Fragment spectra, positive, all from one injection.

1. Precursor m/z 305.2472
137.0603/22 C8H9O2+
151.0757/5 C9H11O2+
221.1541/100 C14H21O2+
222.1574/18
253.0972/5
260.2008/7
267.2328/4
286.1264/7
Ion formula C20H33O2+; adduct and structure open. Estimated probability 0.98. Retention time: 1525 s.

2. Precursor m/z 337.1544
207.0557/22 C13H7N2O+
218.0842/10 C15H10N2+•
221.0714/13 C14H9N2O+
234.0797/12 C15H10N2O+•
235.0501/10
277.1342/11 C18H17N2O+
291.1500/12 C19H19N2O+
319.1446/100 C20H19N2O2+
320.1481/24
337.1554/58 C20H21N2O3+ (precursor)
C20H21N2O3+; most likely C20H20N2O3 as [M+H]+. No structure assigned. Estimated probability 0.95. Retention time: 1523 s.
Structure candidates for C20H20N2O3 [M+H]+, most likely first: 0.11 CCCCCCC(=O)c1cccc2nc3c(C(=O)O)cccc3nc12 (in silico) | 0.89 something else

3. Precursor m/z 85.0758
56.0494/12 C3H6N+
56.9652/3
58.0647/3 C3H8N+
60.9861/3
67.0165/2
68.0493/32 C4H6N+
69.0551/3
70.0650/5
80.0497/3
85.0764/100 C4H9N2+ (precursor)
C4H9N2+; most likely C4H8N2 as [M+H]+. No structure assigned. Estimated probability 0.94. Retention time: 1515 s.

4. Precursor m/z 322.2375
122.0605/8 C7H8NO+
192.1389/20 C12H18NO+
193.1432/4
276.2327/100 C18H30NO+
277.2361/21
320.2591/3
322.2385/5 C19H32NO3+ (precursor)
C19H32NO3+; most likely C19H31NO3 as [M+H]+. No structure assigned. Estimated probability 0.98. Retention time: 1526 s.

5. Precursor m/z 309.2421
123.0442/19 C7H7O2+
137.0603/33 C8H9O2+
139.0389/19 C7H7O3+
207.1383/100 C13H19O2+
208.1420/16
221.1544/33 C14H21O2+
223.1333/67 C13H19O3+
224.1380/16
237.1492/23 C14H21O3+
267.2328/50 C17H31O2+
Ion formula C19H33O3+; adduct and structure open. Estimated probability 1.00. Retention time: 1504 s.

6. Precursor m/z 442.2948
108.0446/4 C6H6NO+
302.1756/10 C18H24NO3+
316.1913/10 C19H26NO3+
400.2852/100 C25H38NO3+
401.2888/29
402.2919/5
C27H40NO4+; most likely C27H39NO4 as [M+H]+. No structure assigned. Estimated probability 0.96. Retention time: 1523 s.

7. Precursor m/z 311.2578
81.0699/46 C6H9+
85.1013/87 C6H13+
95.0857/37 C7H11+
107.0859/36 C8H11+
113.0964/35 C7H13O+
153.0914/76 C9H13O2+
195.1383/30 C12H19O2+
223.1702/67 C14H23O2+
265.2531/87 C18H33O+
293.2484/100 C19H33O2+
Ion formula C19H35O3+; adduct and structure open. Estimated probability 1.00. Retention time: 1533 s.

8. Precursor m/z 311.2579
69.0697/22 C5H9+
81.0699/31 C6H9+
85.1012/54 C6H13+
107.0857/26 C8H11+
153.0913/73 C9H13O2+
195.1384/28 C12H19O2+
223.1699/77 C14H23O2+
265.2531/91 C18H33O+
293.2480/100 C19H33O2+
294.2518/27
Ion formula C19H35O3+; adduct and structure open. Estimated probability 1.00. Retention time: 1539 s.

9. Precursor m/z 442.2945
108.0446/5 C6H6NO+
218.0817/3
302.1759/10 C18H24NO3+
316.1914/10 C19H26NO3+
400.2852/100 C25H38NO3+
401.2887/31
402.2923/5
C27H40NO4+; most likely C27H39NO4 as [M+H]+. No structure assigned. Estimated probability 0.96. Retention time: 1520 s.

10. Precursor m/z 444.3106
110.0602/100 C6H8NO+
152.0709/90 C8H10NO2+
276.1965/75 C17H26NO2+
293.2481/57 C19H33O2+
300.1967/40 C19H26NO2+
356.2958/66 C24H38NO+
384.2907/94 C25H38NO2+
402.3018/55 C25H40NO3+
426.3006/38 C27H40NO3+
444.3119/66 C27H42NO4+ (precursor)
Ion formula C27H42NO4+; adduct and structure open. Estimated probability 0.99. Retention time: 1512 s.

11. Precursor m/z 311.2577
109.0650/8 C7H9O+
125.0600/9 C7H9O2+
209.0715/9
211.1699/11 C13H23O2+
223.1697/100 C14H23O2+
224.1731/16
235.0863/9
237.1855/15 C15H25O2+
293.2480/68 C19H33O2+
294.2515/17
Ion formula C19H35O3+; adduct and structure open. Estimated probability 1.00. Retention time: 1571 s.

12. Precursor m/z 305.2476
95.0861/4
137.0602/18 C8H9O2+
151.0758/4
191.9886/3
221.1539/100 C14H21O2+
222.1577/21
253.0980/5
260.2021/5
267.2315/3
286.1266/10
Ion formula C20H33O2+; adduct and structure open. Estimated probability 0.98. Retention time: 1526 s.

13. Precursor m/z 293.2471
81.0702/9 C6H9+
97.0283/10 C5H5O2+
109.0648/8 C7H9O+
125.0604/8 C7H9O2+
195.1746/9 C13H23O+
211.1695/15 C13H23O2+
223.1698/100 C14H23O2+
224.1731/15
237.1855/12 C15H25O2+
293.2480/46 C19H33O2+ (precursor)
Ion formula C19H33O2+; adduct and structure open. Estimated probability 0.99. Retention time: 1569 s.

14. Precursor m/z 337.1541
207.0557/22 C13H7N2O+
220.0637/12 C14H8N2O+•
221.0711/16 C14H9N2O+
234.0795/13 C15H10N2O+•
235.0504/11
277.1337/11 C18H17N2O+
291.1498/12 C19H19N2O+
319.1447/100 C20H19N2O2+
320.1479/25
337.1553/61 C20H21N2O3+ (precursor)
C20H21N2O3+; most likely C20H20N2O3 as [M+H]+. No structure assigned. Estimated probability 0.95. Retention time: 1522 s.
Structure candidates for C20H20N2O3 [M+H]+, most likely first: 0.11 CCCCCCC(=O)c1cccc2nc3c(C(=O)O)cccc3nc12 (in silico) | 0.89 something else

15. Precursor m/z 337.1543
207.0558/4
221.0715/13 C14H9N2O+
235.0508/13
291.1495/6 C19H19N2O+
319.1447/100 C20H19N2O2+
320.1482/25
337.1553/53 C20H21N2O3+ (precursor)
C20H21N2O3+; most likely C20H20N2O3 as [M+H]+. No structure assigned. Estimated probability 0.95. Retention time: 1543 s.
Structure candidates for C20H20N2O3 [M+H]+, most likely first: 0.11 CCCCCCC(=O)c1cccc2nc3c(C(=O)O)cccc3nc12 (in silico) | 0.89 something else

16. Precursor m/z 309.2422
123.0443/27 C7H7O2+
137.0597/33 C8H9O2+
153.0551/16 C8H9O3+
207.1382/100 C13H19O2+
221.1539/29 C14H21O2+
223.1334/80 C13H19O3+
224.1377/18
225.1487/13 C13H21O3+
237.1492/18 C14H21O3+
267.2327/60 C17H31O2+
Ion formula C19H33O3+; adduct and structure open. Estimated probability 1.00. Retention time: 1506 s.

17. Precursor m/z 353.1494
223.0504/3
235.0507/26
237.0662/4
249.0666/8 C15H9N2O2+
261.0666/14
317.1289/20 C20H17N2O2+
318.1321/4
335.1395/100 C20H19N2O3+
336.1432/24
353.1502/4 C20H21N2O4+ (precursor)
C20H21N2O4+; most likely C20H20N2O4 as [M+H]+. No structure assigned. Likely class: Diazanaphthalenes. Estimated probability 0.96. Retention time: 1555 s.

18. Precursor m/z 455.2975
207.0562/6
211.1318/8 C10H20NaO3+
223.0867/3
225.0662/5
235.0862/3
267.1573/43 C13H24NaO4+
268.1614/5
422.2698/4
430.2958/3
455.2991/100 C23H44NaO7+ (precursor)
C23H44NaO7+; most likely C23H44O7 as [M+Na]+. No structure assigned. Estimated probability 0.97. Retention time: 1510 s.

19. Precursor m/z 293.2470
95.0857/11 C7H11+
97.0285/11 C5H5O2+
107.0858/9 C8H11+
125.0592/12 C7H9O2+
195.1750/11 C13H23O+
211.1697/12 C13H23O2+
223.1703/100 C14H23O2+
224.1741/19
237.1855/26 C15H25O2+
293.2483/57 C19H33O2+ (precursor)
Ion formula C19H33O2+; adduct and structure open. Estimated probability 0.99. Retention time: 1567 s.

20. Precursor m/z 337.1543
207.0556/21 C13H7N2O+
220.0639/10 C14H8N2O+•
221.0712/14 C14H9N2O+
234.0795/13 C15H10N2O+•
235.0507/9
277.1339/11 C18H17N2O+
291.1499/12 C19H19N2O+
319.1450/100 C20H19N2O2+
320.1481/25
337.1553/59 C20H21N2O3+ (precursor)
C20H21N2O3+; most likely C20H20N2O3 as [M+H]+. No structure assigned. Estimated probability 0.95. Retention time: 1524 s.
Structure candidates for C20H20N2O3 [M+H]+, most likely first: 0.11 CCCCCCC(=O)c1cccc2nc3c(C(=O)O)cccc3nc12 (in silico) | 0.89 something else

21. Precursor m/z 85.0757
56.0499/26 C3H6N+
56.9648/2
57.0447/3 C2H5N2+
59.9299/2
68.0493/36 C4H6N+
70.0654/19
83.0595/3
85.0761/100 C4H9N2+ (precursor)
C4H9N2+; most likely C4H8N2 as [M+H]+. No structure assigned. Estimated probability 0.97. Retention time: 1518 s.

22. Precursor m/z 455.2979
85.0760/4
207.0558/9
211.1318/7 C10H20NaO3+
225.0665/4
239.0827/7
267.1572/45 C13H24NaO4+
268.1606/6
389.1869/4
439.3234/4
455.2988/100 C23H44NaO7+ (precursor)
C23H44NaO7+; most likely C23H44O7 as [M+Na]+. No structure assigned. Estimated probability 0.96. Retention time: 1512 s.

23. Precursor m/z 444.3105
110.0602/100 C6H8NO+
122.0600/41 C7H8NO+
152.0711/91 C8H10NO2+
276.1966/69 C17H26NO2+
293.2484/51 C19H33O2+
356.2956/62 C24H38NO+
384.2906/100 C25H38NO2+
400.2856/88 C25H38NO3+
402.3008/54 C25H40NO3+
444.3111/66 C27H42NO4+ (precursor)
Ion formula C27H42NO4+; adduct and structure open. Estimated probability 0.99. Retention time: 1514 s.

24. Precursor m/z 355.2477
85.1014/38 C6H13+
95.0856/16 C7H11+
113.0963/37 C7H13O+
225.1493/91 C13H21O3+
226.1523/16
267.2325/40 C17H31O2+
277.2167/26 C18H29O2+
323.2227/16 C19H31O4+
337.2381/100 C20H33O4+
338.2420/24
Ion formula C20H35O5+; adduct and structure open. Estimated probability 1.00. Retention time: 1579 s.

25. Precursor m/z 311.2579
67.0542/31 C5H7+
69.0694/35 C5H9+
81.0699/54 C6H9+
85.1012/100 C6H13+
95.0858/68 C7H11+
113.0960/60 C7H13O+
225.1030/34
253.0980/44
287.1173/39
309.1607/42
Ion formula C19H35O3+; adduct and structure open. Estimated probability 0.98. Retention time: 1523 s.

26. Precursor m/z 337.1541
207.0557/18 C13H7N2O+
221.0715/33 C14H9N2O+
222.0750/6
235.0508/26
249.0663/8 C15H9N2O2+
291.1499/48 C19H19N2O+
292.1535/12
319.1447/100 C20H19N2O2+
320.1483/25
337.1555/36 C20H21N2O3+ (precursor)
Ion formula C20H21N2O3+; adduct and structure open. Likely class: Diazanaphthalenes. Estimated probability 1.00. Retention time: 1546 s.

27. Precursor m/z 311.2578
81.0698/40 C6H9+
85.1014/79 C6H13+
95.0856/35 C7H11+
107.0858/34 C8H11+
113.0963/30 C7H13O+
153.0913/76 C9H13O2+
195.1387/28 C12H19O2+
223.1700/72 C14H23O2+
265.2533/87 C18H33O+
293.2482/100 C19H33O2+
Ion formula C19H35O3+; adduct and structure open. Estimated probability 1.00. Retention time: 1535 s.

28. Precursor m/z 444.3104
110.0605/50 C6H8NO+
152.0709/42 C8H10NO2+
265.2533/33 C18H33O+
276.1966/100 C17H26NO2+
293.2481/70 C19H33O2+
356.2959/36 C24H38NO+
384.2902/29 C25H38NO2+
402.3007/53 C25H40NO3+
426.3013/33 C27H40NO3+
444.3111/79 C27H42NO4+ (precursor)
Ion formula C27H42NO4+; adduct and structure open. Estimated probability 0.99. Retention time: 1495 s.

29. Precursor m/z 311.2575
91.0543/9 C7H7+
125.0600/9 C7H9O2+
209.0713/10
211.1698/11 C13H23O2+
223.1696/100 C14H23O2+
224.1731/17
235.0863/9
237.1853/15 C15H25O2+
293.2478/69 C19H33O2+
294.2513/17
Ion formula C19H35O3+; adduct and structure open. Estimated probability 1.00. Retention time: 1569 s.

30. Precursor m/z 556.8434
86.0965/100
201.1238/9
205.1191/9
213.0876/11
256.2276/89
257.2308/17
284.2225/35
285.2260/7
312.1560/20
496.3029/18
No confident match or formula. Retention time: 1562 s.

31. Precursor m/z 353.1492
235.0508/26
236.0544/5
249.0665/9 C15H9N2O2+
261.0666/16
275.0820/4
317.1292/21 C20H17N2O2+
318.1325/5
335.1397/100 C20H19N2O3+
336.1432/24
353.1506/4 C20H21N2O4+ (precursor)
C20H21N2O4+; most likely C20H20N2O4 as [M+H]+. No structure assigned. Estimated probability 0.96. Retention time: 1557 s.

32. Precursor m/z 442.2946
108.0446/4
302.1757/10 C18H24NO3+
316.1912/10 C19H26NO3+
400.2852/100 C25H38NO3+
401.2888/30
402.2921/5
C27H40NO4+; most likely C27H39NO4 as [M+H]+. No structure assigned. Estimated probability 0.96. Retention time: 1518 s.

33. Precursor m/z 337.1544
193.0767/5 C13H9N2+
207.0558/13 C13H7N2O+
221.0715/23 C14H9N2O+
235.0505/20
249.0658/5 C15H9N2O2+
291.1496/26 C19H19N2O+
292.1535/6
319.1445/100 C20H19N2O2+
320.1482/27
337.1550/45 C20H21N2O3+ (precursor)
C20H21N2O3+; most likely C20H20N2O3 as [M+H]+. No structure assigned. Likely class: Diazanaphthalenes. Estimated probability 0.96. Retention time: 1545 s.
Structure candidates for C20H20N2O3 [M+H]+, most likely first: 0.11 CCCCCCC(=O)c1cccc2nc3c(C(=O)O)cccc3nc12 (in silico) | 0.89 something else

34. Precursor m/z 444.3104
110.0602/89 C6H8NO+
152.0710/72 C8H10NO2+
248.2014/38 C16H26NO+
276.1967/69 C17H26NO2+
293.2482/55 C19H33O2+
356.2960/59 C24H38NO+
384.2907/100 C25H38NO2+
402.3016/48 C25H40NO3+
426.3009/39 C27H40NO3+
444.3116/63 C27H42NO4+ (precursor)
Ion formula C27H42NO4+; adduct and structure open. Estimated probability 0.99. Retention time: 1511 s.

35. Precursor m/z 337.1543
207.0560/4
221.0716/12 C14H9N2O+
235.0506/10
291.1497/3
319.1446/100 C20H19N2O2+
320.1480/25
321.1515/3
337.1554/51 C20H21N2O3+ (precursor)
C20H21N2O3+; most likely C20H20N2O3 as [M+H]+. No structure assigned. Estimated probability 0.95. Retention time: 1542 s.
Structure candidates for C20H20N2O3 [M+H]+, most likely first: 0.11 CCCCCCC(=O)c1cccc2nc3c(C(=O)O)cccc3nc12 (in silico) | 0.89 something else

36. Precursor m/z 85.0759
56.0495/21 C3H6N+
56.9638/5
57.0448/7 C2H5N2+
60.9586/5
68.0491/46 C4H6N+
70.0653/30
85.0764/100 C4H9N2+ (precursor)
C4H9N2+; most likely C4H8N2 as [M+H]+. No structure assigned. Estimated probability 0.97. Retention time: 1513 s.

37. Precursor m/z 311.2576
67.0541/41 C5H7+
69.0701/27 C5H9+
81.0700/59 C6H9+
85.1013/100 C6H13+
93.0706/32 C7H9+
95.0859/65 C7H11+
107.0850/29 C8H11+
113.0960/57 C7H13O+
121.1017/27 C9H13+
253.0974/28
Ion formula C19H35O3+; adduct and structure open. Estimated probability 0.97. Retention time: 1520 s.

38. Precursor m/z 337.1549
193.0762/8 C13H9N2+
207.0557/25 C13H7N2O+
221.0714/44 C14H9N2O+
235.0508/35
249.0666/11 C15H9N2O2+
291.1498/70 C19H19N2O+
292.1534/16
319.1447/100 C20H19N2O2+
320.1481/26
337.1558/32 C20H21N2O3+ (precursor)
C20H21N2O3+; most likely C20H20N2O3 as [M+H]+. No structure assigned. Estimated probability 0.96. Retention time: 1554 s.
Structure candidates for C20H20N2O3 [M+H]+, most likely first: 0.11 CCCCCCC(=O)c1cccc2nc3c(C(=O)O)cccc3nc12 (in silico) | 0.89 something else

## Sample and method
Sample origin: Pseudomonas aurantiaca
Instrument: maXis
Preparation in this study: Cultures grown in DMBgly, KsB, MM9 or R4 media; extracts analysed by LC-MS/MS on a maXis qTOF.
Sample metadata: medium: KsB; strain: PB-St2
Dataset: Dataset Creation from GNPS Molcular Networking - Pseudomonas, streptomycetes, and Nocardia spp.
